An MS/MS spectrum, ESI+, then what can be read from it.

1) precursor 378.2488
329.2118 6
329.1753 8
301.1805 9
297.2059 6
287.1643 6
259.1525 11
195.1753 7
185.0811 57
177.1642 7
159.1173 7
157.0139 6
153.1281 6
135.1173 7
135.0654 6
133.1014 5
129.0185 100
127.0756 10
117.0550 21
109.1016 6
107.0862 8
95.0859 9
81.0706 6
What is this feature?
[M+NH4]+ of C18H32O7: Tributyl citrate, CCCCOC(=O)CC(O)(CC(=O)OCCCC)C(=O)OCCCC, or an isomer much like it. Likely class: Carboxylic acids and derivatives. Observed at 632 s.
Annotated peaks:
- m/z 297.2059 C17H29O4+ loss of CH7NO3
- m/z 195.1753 C13H23O+
- m/z 185.0811 C9H13O4+
- m/z 177.1642 C13H21+
- m/z 159.1173 C12H15+
- m/z 157.0139 C6H5O5+
- m/z 153.1281 C10H17O+
- m/z 135.1173 C10H15+
- m/z 135.0654 C5H11O4+
- m/z 133.1014 C10H13+
- m/z 129.0185 C5H5O4+
- m/z 127.0756 C7H11O2+
- m/z 117.0550 C5H9O3+
- m/z 109.1016 C8H13+
- m/z 107.0862 C8H11+
- m/z 95.0859 C7H11+
- m/z 81.0706 C6H9+
Structure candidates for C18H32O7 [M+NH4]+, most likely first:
- 45% Tributyl citrate, CCCCOC(=O)CC(O)(CC(=O)OCCCC)C(=O)OCCCC
- 27% 2-(2-dodecoxy-2-oxoethyl)-2-hydroxybutanedioic acid, CCCCCCCCCCCCOC(=O)CC(O)(CC(=O)O)C(=O)O
- 5% CC(C)CCCCCCCCCOC(=O)CC(O)(CC(=O)O)C(=O)O
- 4% tris(2-methylpropyl) 2-hydroxypropane-1,2,3-tricarboxylate, CC(C)COC(=O)CC(O)(CC(=O)OCC(C)C)C(=O)OCC(C)C
- 3% CCC(CC)(CC)CCCCCOC(=O)CC(O)(CC(=O)O)C(=O)O
- 16% not listed

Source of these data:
Source given for the study: environmental samples
Mass spectrometer: Q Exactive
Preparation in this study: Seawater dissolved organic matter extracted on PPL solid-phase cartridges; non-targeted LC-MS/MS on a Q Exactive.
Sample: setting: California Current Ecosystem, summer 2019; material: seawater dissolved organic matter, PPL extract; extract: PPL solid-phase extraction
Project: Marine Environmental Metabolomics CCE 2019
